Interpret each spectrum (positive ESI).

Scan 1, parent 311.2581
81.069 82 C6H9+
93.069 28 C7H9+
95.085 100 C7H11+
97.100 28 C7H13+
99.080 37 C6H11O+
107.085 38 C8H11+
109.100 55 C8H13+
121.100 38 C9H13+ (loss of C10H22O3)
123.116 31 C9H15+ (loss of C10H20O3)
125.095 42 C8H13O+ (loss of C11H22O2)
133.100 27 C10H13+ (loss of C9H22O3)
135.116 32 C10H15+ (loss of C9H20O3)
137.132 24 C10H17+ (loss of C9H18O3)
139.111 27 C9H15O+ (loss of C10H20O2)
145.100 27 C11H13+ (loss of C8H22O3)
147.116 31 C11H15+ (loss of C8H20O3)
149.132 23 C11H17+ (loss of C8H18O3)
209.116 65
237.110 35
261.218 29
279.230 52 C18H31O2+ (loss of CH4O)
293.209 42
Annotation: Composition C19H35O3+; not identified further. Estimated probability 0.99. Elutes at 141 s. Energy setting: 27.

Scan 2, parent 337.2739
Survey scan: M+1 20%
81.069 76 C6H9+
83.085 33 C6H11+
91.054 12 C7H7+
93.069 26 C7H9+
95.085 83 C7H11+
97.064 10 C6H9O+
97.101 22 C7H13+
105.069 11 C8H9+
107.085 21 C8H11+
109.101 41 C8H13+
119.085 17 C9H11+
121.100 20 C9H13+
123.116 22 C9H15+
133.100 18 C10H13+
135.116 11 C10H15+
137.132 8 C10H17+
147.116 13 C11H15+ (loss of C10H22O3)
149.131 7 C11H17+ (loss of C10H20O3)
161.132 11 C12H17+ (loss of C9H20O3)
175.147 7 C13H19+ (loss of C8H18O3)
263.235 6 C18H31O+ (loss of C3H6O2)
337.271 100 precursor
Annotation: Composition C21H37O3+; not identified further. Estimated probability 1.00. Elutes at 149 s. Energy setting: 27.

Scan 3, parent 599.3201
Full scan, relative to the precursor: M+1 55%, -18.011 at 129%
95.085 2
109.100 2
135.116 2
155.009 7 C3H8O5P+
265.251 3
339.287 100 C21H39O3+
Annotation: C27H52O12P+; most likely C27H51O12P as [M+H]+. No structure assigned. Class: Glycerophospholipids. Estimated probability 0.96. Elutes at 157 s. Energy setting: 27.

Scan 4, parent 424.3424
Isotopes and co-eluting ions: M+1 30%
81.070 2
83.085 4 C6H11+
85.028 72 C4H5O2+
95.085 2
97.101 4 C7H13+
109.101 2
111.116 2
144.101 4 C7H14NO2+
147.116 2
161.132 2
175.147 1
245.225 2
263.235 2
424.339 100 precursor
Annotation: Composition C25H46NO4+; not identified further. Class: Fatty Acyls. Estimated probability 1.00. Elutes at 143 s. Energy setting: 27.

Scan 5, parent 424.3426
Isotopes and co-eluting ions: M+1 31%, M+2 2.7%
81.070 2
83.085 4 C6H11+
85.028 74 C4H5O2+
95.085 2
97.101 5 C7H13+
109.101 2
111.116 2
123.116 2
144.101 4 C7H14NO2+
161.131 2
245.225 2
263.235 2
424.339 100 precursor
Annotation: Composition C25H46NO4+; not identified further. Class: Fatty Acyls. Estimated probability 1.00. Elutes at 156 s. Energy setting: 27.

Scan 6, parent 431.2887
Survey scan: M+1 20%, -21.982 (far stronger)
123.052 2 C4H8N2NaO+
151.047 5 C5H8N2NaO2+
152.031 6 C5H7NNaO3+
169.057 10 C5H10N2NaO3+
284.233 1 C18H31NNa+ (loss of C5H9NO4)
319.106 1
375.169 1
386.264 1 C22H37NNaO3+ (loss of CH3NO)
413.275 1 C23H38N2NaO3+ (loss of H2O)
414.258 7 C23H37NNaO4+ (loss of NH3)
431.285 100 precursor
Annotation: C23H40N2NaO4+; most likely C23H40N2O4 as [M+Na]+. No structure assigned. Class: Carboxylic acids and derivatives. Estimated probability 0.99. Elutes at 146 s. Energy setting: 27.

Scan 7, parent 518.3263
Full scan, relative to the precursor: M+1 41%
86.096 3
104.106 14 C5H14NO+
184.072 100 C5H15NO4P+
473.195 3
500.310 3
518.321 4 precursor
Annotation: lysophosphatidylcholine; LPC 18:3; C26H48NO7P; [M+H]+. Elutes at 137 s. Energy setting: 27.

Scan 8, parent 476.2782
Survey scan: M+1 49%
81.069 5 C6H9+
93.069 2
95.085 6 C7H11+
109.101 5 C8H13+
121.100 3
135.116 2
304.261 3
335.256 100 C21H35O3+ (loss of C2H8NO4P)
Annotation: LPE 18:3, C23H42NO7P, [M+H]+; lysophosphatidylethanolamine by its class-specific fragments. Elutes at 139 s. Energy setting: 27.

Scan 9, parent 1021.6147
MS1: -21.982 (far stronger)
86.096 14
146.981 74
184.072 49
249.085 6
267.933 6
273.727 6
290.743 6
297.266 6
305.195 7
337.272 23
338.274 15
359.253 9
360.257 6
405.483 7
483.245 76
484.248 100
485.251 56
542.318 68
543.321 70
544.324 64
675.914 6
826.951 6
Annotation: Not annotated. Elutes at 141 s. Energy setting: 27.

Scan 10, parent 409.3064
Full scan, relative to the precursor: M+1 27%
81.070 4 C6H9+
83.060 9 C4H7N2+
84.044 14 C4H6NO+
95.085 5 C7H11+
101.070 8 C4H9N2O+
102.055 4 C4H8NO2+
109.101 3
121.101 2
123.116 3
129.065 50 C5H9N2O2+
130.049 100 C5H8NO3+
147.076 47 C5H11N2O3+
245.225 4
263.235 8 C18H31O+ (loss of C5H10N2O3)
Annotation: C23H41N2O4+; most likely C23H40N2O4 as [M+H]+. No structure assigned. Class: Carboxylic acids and derivatives. Estimated probability 0.92. Elutes at 142 s. Energy setting: 27.

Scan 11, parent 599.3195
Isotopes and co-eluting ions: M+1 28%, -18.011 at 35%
95.085 2
97.101 2
121.100 2
135.116 3
155.009 2
265.251 3
339.287 100 C21H39O3+
Annotation: C27H52O12P+; most likely C27H51O12P as [M+H]+. No structure assigned. Class: Glycerophospholipids. Estimated probability 0.95. Elutes at 142 s. Energy setting: 27.

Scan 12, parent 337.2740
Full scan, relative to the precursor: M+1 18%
79.054 10 C6H7+
81.069 80 C6H9+
83.085 35 C6H11+
91.054 12 C7H7+
93.069 30 C7H9+
95.085 89 C7H11+
97.064 7 C6H9O+
97.101 25 C7H13+
105.069 11 C8H9+
107.085 20 C8H11+
109.101 43 C8H13+
119.085 16 C9H11+
121.101 23 C9H13+
123.116 20 C9H15+
133.100 21 C10H13+
135.116 13 C10H15+
137.132 12 C10H17+
147.116 14 C11H15+ (loss of C10H22O3)
161.131 13 C12H17+ (loss of C9H20O3)
163.147 7 C12H19+ (loss of C9H18O3)
175.147 7 C13H19+ (loss of C8H18O3)
337.271 100 precursor
Annotation: Composition C21H37O3+; not identified further. Estimated probability 1.00. Elutes at 156 s. Energy setting: 27.

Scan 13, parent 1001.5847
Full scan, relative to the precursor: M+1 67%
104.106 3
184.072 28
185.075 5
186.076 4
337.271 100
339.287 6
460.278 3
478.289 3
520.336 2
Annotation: Unknown. Elutes at 148 s. Energy setting: 27.

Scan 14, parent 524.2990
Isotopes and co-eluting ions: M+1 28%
95.085 2
121.101 2
135.116 2
184.072 13 C5H15NO4P+
185.076 9
186.076 14
187.080 5
265.251 3
339.287 100 C21H39O3+ (loss of C3H8NO6P)
352.282 2
Annotation: C24H47NO9P+; most likely C24H46NO9P as [M+H]+. No structure assigned. Class: Glycerophospholipids. Estimated probability 0.99. Elutes at 138 s. Energy setting: 27.

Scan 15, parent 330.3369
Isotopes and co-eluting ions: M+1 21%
88.075 2
106.086 2
312.324 4 C20H42NO+ (loss of H2O)
330.335 100 precursor
Annotation: Composition C20H44NO2+; not identified further. Estimated probability 1.00. Elutes at 156 s. Energy setting: 27.

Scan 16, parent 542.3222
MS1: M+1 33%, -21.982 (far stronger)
86.096 17 C5H12N+
146.981 100 C2H5NaO4P+
337.271 46 C21H37O3+
359.253 14 C21H36NaO3+ (loss of C5H14NO4P)
483.245 92 C23H41NaO7P+ (loss of C3H9N)
542.318 25 precursor
Annotation: Composition C26H50NNaO7P+; not identified further. Class: Glycerophospholipids. Estimated probability 0.96. Elutes at 140 s. Energy setting: 27.

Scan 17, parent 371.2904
81.069 2
83.060 8 C4H7N2+
84.044 11 C4H6NO+
95.085 4
101.070 7 C4H9N2O+
109.100 3
129.065 41 C5H9N2O2+
130.049 100 C5H8NO3+
147.075 39 C5H11N2O3+
242.246 11 C15H32NO+ (loss of C5H7NO3)
Annotation: C20H39N2O4+; most likely C20H38N2O4 as [M+H]+. No structure assigned. Class: Carboxylic acids and derivatives. Estimated probability 0.99. Elutes at 141 s. Energy setting: 27.
Structure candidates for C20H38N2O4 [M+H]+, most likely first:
- 5-amino-5-oxo-2-(pentadecanoylamino)pentanoic acid, CCCCCCCCCCCCCCC(=O)NC(CCC(N)=O)C(=O)O (in silico) (9%)
- something else (91%)

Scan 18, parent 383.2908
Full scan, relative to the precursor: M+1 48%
81.069 3 C6H9+
83.060 9 C4H7N2+
84.044 13 C4H6NO+
95.085 3 C7H11+
97.101 2 C7H13+
101.070 9 C4H9N2O+
102.054 2 C4H8NO2+
121.100 4 C9H13+
123.116 3 C9H15+
129.065 48 C5H9N2O2+
130.049 100 C5H8NO3+
135.116 4 C10H15+
147.075 42 C5H11N2O3+
219.209 4 C16H27+ (loss of C5H12N2O4)
237.220 8 C16H29O+ (loss of C5H10N2O3)
254.246 6 C16H32NO+ (loss of C5H7NO3)
Annotation: Lipid FA 16:1 amide of glutamine (C21H38N2O4, [M+H]+), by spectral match. The chain is known only by its carbons and double bonds. (N-acyl amide). Elutes at 146 s. Energy setting: 27.

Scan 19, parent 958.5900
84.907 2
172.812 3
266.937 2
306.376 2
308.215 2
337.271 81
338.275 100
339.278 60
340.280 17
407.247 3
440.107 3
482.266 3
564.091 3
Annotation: Unassigned. Elutes at 146 s. Energy setting: 27.

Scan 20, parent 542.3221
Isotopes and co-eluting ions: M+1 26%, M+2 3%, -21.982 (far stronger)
86.096 14 C5H12N+
104.106 26 C5H14NO+
146.981 73 C2H5NaO4P+
337.271 33 C21H37O3+
359.253 10 C21H36NaO3+ (loss of C5H14NO4P)
483.245 100 C23H41NaO7P+ (loss of C3H9N)
542.318 22 precursor
Annotation: Composition C26H50NNaO7P+; not identified further. Class: Glycerophospholipids. Estimated probability 0.96. Elutes at 147 s. Energy setting: 27.

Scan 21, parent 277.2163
79.054 30 C6H7+ (loss of C12H22O2)
81.069 37 C6H9+ (loss of C12H20O2)
91.054 20 C7H7+ (loss of C11H22O2)
93.069 100 C7H9+ (loss of C11H20O2)
95.048 24 C6H7O+ (loss of C12H22O)
95.085 36 C7H11+ (loss of C11H18O2)
99.080 14 C6H11O+ (loss of C12H18O)
105.069 23 C8H9+ (loss of C10H20O2)
107.085 63 C8H11+ (loss of C10H18O2)
109.100 29 C8H13+ (loss of C10H16O2)
119.085 26 C9H11+ (loss of C9H18O2)
121.101 48 C9H13+ (loss of C9H16O2)
133.100 25 C10H13+ (loss of C8H16O2)
135.116 61 C10H15+ (loss of C8H14O2)
147.116 21 C11H15+ (loss of C7H14O2)
148.842 12
148.854 12
149.131 26 C11H17+ (loss of C7H12O2)
151.110 20 C10H15O+ (loss of C8H14O)
161.131 26 C12H17+ (loss of C6H12O2)
179.142 35 C12H19O+ (loss of C6H10O)
277.214 48 precursor
Annotation: Composition C18H29O2+; not identified further. Possibly formed in the source. Estimated probability 1.00. Elutes at 148 s. Energy setting: 27.

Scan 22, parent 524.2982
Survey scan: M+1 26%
88.039 2
95.085 2
121.101 2
155.009 2
184.072 4
185.076 2
186.076 4
265.251 3
339.287 100 C21H39O3+ (loss of C3H8NO6P)
352.282 3
Annotation: Composition C24H47NO9P+; not identified further. Class: Glycerophospholipids. Estimated probability 1.00. Elutes at 152 s. Energy setting: 27.

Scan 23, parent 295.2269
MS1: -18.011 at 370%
79.054 21 C6H7+
81.070 45 C6H9+
91.054 24 C7H7+
93.069 81 C7H9+
95.049 48 C6H7O+
95.085 63 C7H11+
105.069 32 C8H9+ (loss of C10H22O3)
107.085 70 C8H11+ (loss of C10H20O3)
109.101 34 C8H13+ (loss of C10H18O3)
119.085 26 C9H11+ (loss of C9H20O3)
121.100 53 C9H13+ (loss of C9H18O3)
125.095 21 C8H13O+ (loss of C10H18O2)
133.100 52 C10H13+ (loss of C8H18O3)
135.116 53 C10H15+ (loss of C8H16O3)
147.116 38 C11H15+ (loss of C7H16O3)
149.131 24 C11H17+ (loss of C7H14O3)
151.111 100 C10H15O+ (loss of C8H16O2)
161.131 38 C12H17+ (loss of C6H14O3)
165.126 20 C11H17O+ (loss of C7H14O2)
171.116 18
179.142 79 C12H19O+ (loss of C6H12O2)
277.214 83 C18H29O2+ (loss of H2O)
Annotation: Composition C18H31O3+; not identified further. Estimated probability 1.00. Elutes at 143 s. Energy setting: 27.

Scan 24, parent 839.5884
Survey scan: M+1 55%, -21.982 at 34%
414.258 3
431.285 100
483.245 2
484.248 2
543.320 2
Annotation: C46H80N4NaO8+; most likely C23H40N2O4 as [2M+Na]+. No structure assigned. Class: Carboxylic acids and derivatives. This ion alone may not settle the call. Estimated probability 0.92. Elutes at 156 s. Energy setting: 27.

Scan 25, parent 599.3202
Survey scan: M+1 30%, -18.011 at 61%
95.085 3
121.100 2
135.116 2
155.009 5 C3H8O5P+
265.251 4
339.287 100 C21H39O3+
Annotation: C27H52O12P+; most likely C27H51O12P as [M+H]+. No structure assigned. Class: Glycerophospholipids. Estimated probability 0.96. Elutes at 150 s. Energy setting: 27.

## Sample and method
Species: Helicoverpa armigera
Acquired on: Thermo Fusion Tribrid Orbitrap
Medium: artificial diet
Treatment: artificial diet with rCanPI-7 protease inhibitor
Time: late response (48 h)
Method: positive mode
Material: whole larvae
This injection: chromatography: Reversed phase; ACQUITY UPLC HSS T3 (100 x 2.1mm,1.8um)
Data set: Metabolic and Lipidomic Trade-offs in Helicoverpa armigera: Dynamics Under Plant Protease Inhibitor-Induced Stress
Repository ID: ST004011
